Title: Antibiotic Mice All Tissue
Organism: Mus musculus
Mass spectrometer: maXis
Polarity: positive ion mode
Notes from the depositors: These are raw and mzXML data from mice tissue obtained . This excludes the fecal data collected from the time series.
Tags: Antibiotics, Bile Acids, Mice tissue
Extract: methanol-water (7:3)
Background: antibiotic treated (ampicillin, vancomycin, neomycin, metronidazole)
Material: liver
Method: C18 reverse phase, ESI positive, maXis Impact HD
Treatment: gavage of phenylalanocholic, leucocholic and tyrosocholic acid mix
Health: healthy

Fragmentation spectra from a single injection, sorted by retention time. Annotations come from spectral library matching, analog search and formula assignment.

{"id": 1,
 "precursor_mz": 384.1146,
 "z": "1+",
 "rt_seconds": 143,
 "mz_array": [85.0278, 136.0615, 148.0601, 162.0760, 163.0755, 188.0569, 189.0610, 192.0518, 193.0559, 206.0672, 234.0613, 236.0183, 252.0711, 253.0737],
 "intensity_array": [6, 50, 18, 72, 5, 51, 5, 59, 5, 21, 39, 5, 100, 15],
 "assignment": ["C4H5O2+", "C5H6N5+ protonated adenine", "C5H10NO4+", "", "", "C8H6N5O+ loss of C6H12O7", "", "C7H6N5O2+ loss of C7H12O6", "", "C8H8N5O2+ loss of C6H10O6", "", "", "", ""]}
-> Neutral formula C14H17N5O8 ([M+H]+); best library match S-N6-succinyladenosine, SMILES C(O)C1OC(n2cnc3c(NC(CC(=O)O)C(=O)O)ncnc32)C(O)C1O.

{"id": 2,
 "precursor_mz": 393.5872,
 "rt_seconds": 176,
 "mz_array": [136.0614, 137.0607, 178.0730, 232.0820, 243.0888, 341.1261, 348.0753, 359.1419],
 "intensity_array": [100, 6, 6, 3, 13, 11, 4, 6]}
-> No confident match or formula.

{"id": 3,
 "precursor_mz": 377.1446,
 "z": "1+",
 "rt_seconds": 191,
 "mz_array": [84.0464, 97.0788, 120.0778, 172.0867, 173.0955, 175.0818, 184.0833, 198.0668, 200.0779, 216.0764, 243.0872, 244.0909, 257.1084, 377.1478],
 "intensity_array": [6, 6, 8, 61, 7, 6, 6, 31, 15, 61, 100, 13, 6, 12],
 "assignment": ["", "", "", "C10H10N3+", "C12H13O+", "", "", "C13H10O2+•", "C8H12N2O4+•", "C11H10N3O2+ loss of C6H11NO4", "C12H11N4O2+ loss of C5H10O4", "", "", "precursor"]}
-> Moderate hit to Riboflavin, Cc1cc2nc3c(O)nc(=O)nc-3n(CC(O)C(O)C(O)CO)c2cc1C; C17H20N4O6 as [M+H]+. The formula is firmer than the structure.

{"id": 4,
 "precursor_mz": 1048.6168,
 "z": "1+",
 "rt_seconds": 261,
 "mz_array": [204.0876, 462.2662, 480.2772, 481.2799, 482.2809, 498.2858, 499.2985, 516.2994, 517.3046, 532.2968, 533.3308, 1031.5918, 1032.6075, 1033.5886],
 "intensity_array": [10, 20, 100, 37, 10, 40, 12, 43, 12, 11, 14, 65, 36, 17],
 "assignment": ["C9H18NS2+", "", "", "", "", "", "", "", "", "", "", "C52H91N2O14S2+ loss of NH3", "", "C51H91N3O14S2+•"]}
-> The ion is C52H94N3O14S2+. This ion alone may not settle the call.

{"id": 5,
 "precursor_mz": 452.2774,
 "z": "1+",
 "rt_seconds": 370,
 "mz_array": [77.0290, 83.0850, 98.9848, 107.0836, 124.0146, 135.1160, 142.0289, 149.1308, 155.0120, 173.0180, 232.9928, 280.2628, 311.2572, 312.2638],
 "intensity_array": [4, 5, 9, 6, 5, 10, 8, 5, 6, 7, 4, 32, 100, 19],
 "assignment": ["", "C6H11+", "H4O4P+", "", "C2H7NO3P+", "C10H15+", "", "", "", "", "", "C18H34NO+ loss of C3H9O6P", "C19H35O3+ loss of C2H8NO4P", ""]}
-> Lipid: LPE 16:1 (C21H42NO7P, [M+H]+).

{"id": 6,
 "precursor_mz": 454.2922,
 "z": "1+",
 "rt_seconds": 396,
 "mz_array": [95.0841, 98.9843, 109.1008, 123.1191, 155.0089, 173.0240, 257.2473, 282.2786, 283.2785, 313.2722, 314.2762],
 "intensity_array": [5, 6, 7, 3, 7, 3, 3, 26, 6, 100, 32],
 "assignment": ["", "H4O4P+", "C8H13+", "", "C3H8O5P+", "", "", "C18H36NO+ loss of C3H9O6P", "", "C19H37O3+ loss of C2H8NO4P", ""]}
-> [M+H]+ of LPE 16:0, C21H44NO7P (rule-based lipid annotation).

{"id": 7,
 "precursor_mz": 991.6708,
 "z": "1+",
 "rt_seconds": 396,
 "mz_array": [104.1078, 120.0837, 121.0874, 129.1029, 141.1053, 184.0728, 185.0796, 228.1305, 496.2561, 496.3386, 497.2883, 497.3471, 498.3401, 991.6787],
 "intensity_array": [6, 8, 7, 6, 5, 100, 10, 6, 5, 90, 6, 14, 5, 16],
 "assignment": ["", "", "", "", "", "C5H15NO4P+", "C9H13O4+", "", "C22H44NO7P2+", "", "", "", "", "precursor"]}
-> The ion is C48H101N2O14P2+. Likely class: Glycerophospholipids.

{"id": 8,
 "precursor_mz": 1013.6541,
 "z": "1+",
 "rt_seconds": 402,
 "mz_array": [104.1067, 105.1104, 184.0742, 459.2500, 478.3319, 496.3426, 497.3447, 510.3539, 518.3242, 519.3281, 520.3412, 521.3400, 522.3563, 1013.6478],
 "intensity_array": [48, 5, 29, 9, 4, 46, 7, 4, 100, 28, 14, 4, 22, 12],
 "assignment": ["C5H14NO+", "", "C12H10NO+", "", "", "", "", "", "", "", "", "", "", "precursor"]}
-> The ion is C48H100N2NaO14P2+. Likely class: Glycerophospholipids.

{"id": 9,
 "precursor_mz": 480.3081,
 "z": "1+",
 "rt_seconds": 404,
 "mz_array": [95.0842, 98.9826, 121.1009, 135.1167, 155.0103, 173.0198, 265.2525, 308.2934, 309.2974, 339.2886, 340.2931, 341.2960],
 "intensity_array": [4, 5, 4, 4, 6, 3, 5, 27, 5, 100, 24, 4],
 "assignment": ["", "", "C9H13+", "", "C3H8O5P+", "", "C18H33O+", "C20H38NO+ loss of C3H9O6P", "", "C21H39O3+ loss of C2H8NO4P", "", ""]}
-> lysophosphatidylethanolamine; LPE 18:1; C23H46NO7P; [M+H]+.

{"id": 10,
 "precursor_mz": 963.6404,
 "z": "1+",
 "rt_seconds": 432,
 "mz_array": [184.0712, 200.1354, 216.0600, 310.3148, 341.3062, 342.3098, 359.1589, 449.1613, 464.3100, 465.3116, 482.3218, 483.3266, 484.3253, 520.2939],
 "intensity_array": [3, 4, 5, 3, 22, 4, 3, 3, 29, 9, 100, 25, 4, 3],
 "assignment": ["", "", "", "", "", "", "", "", "C23H47NO6P+", "", "", "", "", ""]}
-> The ion is C46H97N2O14P2+. Likely class: Glycerophospholipids.

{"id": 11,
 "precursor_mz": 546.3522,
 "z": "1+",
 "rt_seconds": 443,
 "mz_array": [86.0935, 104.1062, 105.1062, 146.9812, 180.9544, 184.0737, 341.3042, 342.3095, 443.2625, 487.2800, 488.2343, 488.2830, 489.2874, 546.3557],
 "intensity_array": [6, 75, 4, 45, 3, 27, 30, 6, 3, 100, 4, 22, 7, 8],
 "assignment": ["", "C5H14NO+", "", "C2H5NaO4P+", "", "", "C21H41O3+", "", "", "C23H45NaO7P+ loss of C3H9N", "", "", "", "precursor"]}
-> Level 3: C26H54NO7P | [M+Na]+ | LPC 18:0 or isomer.

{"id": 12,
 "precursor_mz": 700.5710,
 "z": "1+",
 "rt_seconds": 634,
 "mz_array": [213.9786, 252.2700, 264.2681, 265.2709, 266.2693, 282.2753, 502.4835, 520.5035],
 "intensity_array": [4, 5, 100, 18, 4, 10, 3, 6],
 "assignment": ["", "", "C18H34N+", "", "", "", "", ""]}
-> Lipid: HexCer 18:1;O2/16:0 (C40H77NO8, [M+H]+). Double-bond positions are not determined.
